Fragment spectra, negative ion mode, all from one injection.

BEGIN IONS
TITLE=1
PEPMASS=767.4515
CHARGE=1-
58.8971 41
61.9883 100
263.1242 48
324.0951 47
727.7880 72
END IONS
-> No confident match or formula. It comes off at 465 s. Collision energy 30.

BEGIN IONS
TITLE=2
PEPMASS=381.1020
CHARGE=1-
79.9573 3
241.1254 1
253.1236 16 C17H17O2- (loss of CH4O5S)
271.1337 4 C17H19O3- (loss of CH2O4S)
301.1446 48 C18H21O4- (loss of SO3)
302.1471 4
381.1015 100 C18H21O7S- (precursor)
END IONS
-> Likely formula C18H22O7S ([M-H]-, ion C18H21O7S-). Confidence 0.99. It comes off at 467 s. Collision energy 30.

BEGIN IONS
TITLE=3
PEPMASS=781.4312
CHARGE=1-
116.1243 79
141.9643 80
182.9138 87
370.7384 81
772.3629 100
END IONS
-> No annotation. It comes off at 469 s. Collision energy 30.

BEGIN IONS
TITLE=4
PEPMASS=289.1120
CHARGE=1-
79.9578 1
96.9601 54 HO4S- (loss of C13H20O)
171.1027 1
209.1547 2
227.1651 3
271.1555 3
289.1118 100 C13H21O5S- (precursor)
END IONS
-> Likely formula C13H22O5S ([M-H]-, ion C13H21O5S-). Confidence 0.90. It comes off at 474 s. Collision energy 30.

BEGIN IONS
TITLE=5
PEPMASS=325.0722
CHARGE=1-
59.9652 3
93.0344 4
143.0510 8 C10H7O- (loss of C8H6O5)
169.0665 3
222.0686 34 C15H10O2-•
237.0923 91 C16H13O2- (loss of C2O4)
237.1164 5
238.0954 5
250.9952 3
255.8552 4
281.0820 100 C17H13O4- (loss of CO2)
282.0875 6
310.2654 3
325.0733 3 C18H13O6- (precursor)
END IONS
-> Ion formula C18H13O6-; adduct and structure open. Possibly formed in the source. Confidence 1.00. It comes off at 475 s. Collision energy 30.

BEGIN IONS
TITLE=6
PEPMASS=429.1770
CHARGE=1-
59.0139 89 C2H3O2-
71.0138 56 C3H3O2-
85.0294 8 C4H5O2-
89.0244 100 C3H5O3-
99.0447 13
101.0186 5
101.0243 35 C4H5O3-
113.0244 32 C5H5O3-
119.0350 46 C4H7O4-
131.0354 8 C5H7O4-
146.1790 6
161.0458 14 C6H9O5-
161.1334 30
179.0559 31 C6H11O6-
205.1236 84 C13H17O2-
249.1134 94 C14H17O4- (loss of C6H12O6)
365.0947 6
385.1867 14
429.1767 93 C20H29O10- (precursor)
END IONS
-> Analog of Secologanic acid (C=CC1C(OC2OC(CO)C(O)C(O)C2O)OC=C2C(=O)OC(O)CC21); mass difference +56.0626, +C4H8. (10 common, 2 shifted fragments) So [M-H]- of C20H30O10. The link is tentative. It comes off at 475 s. Collision energy 30.

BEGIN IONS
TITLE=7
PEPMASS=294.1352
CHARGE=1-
61.9883 3
67.0312 2
84.9953 2
85.9281 2
121.0293 6 C7H5O2- (loss of C8H15NO3)
128.1079 5 C7H14NO- (loss of C8H6O4)
130.0873 55 C6H12NO2- (loss of C9H8O3)
163.0402 26 C9H7O3- (loss of C6H13NO2)
164.0437 2
172.0977 6 C8H14NO3- (loss of C7H6O2)
231.1795 2
232.1340 5 C14H18NO2- (loss of CH2O3)
235.1405 2
250.1453 7 C14H20NO3- (loss of CO2)
294.1351 100 C15H20NO5- (precursor)
END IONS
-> Ion formula C15H20NO5-; adduct and structure open. Likely class: Carboxylic acids and derivatives. Confidence 1.00. It comes off at 476 s. Collision energy 30.

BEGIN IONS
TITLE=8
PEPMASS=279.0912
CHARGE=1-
96.9601 72 HO4S- (loss of C11H18O2)
199.1341 20 C11H19O3- (loss of SO3)
235.1012 1
236.0394 3
279.0909 100 C11H19O6S- (precursor)
END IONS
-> Likely formula C11H20O6S ([M-H]-, ion C11H19O6S-). Confidence 0.99. It comes off at 476 s. Collision energy 30.

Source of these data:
Instrument: Thermo Scientific Q Exactive Plus
Accession: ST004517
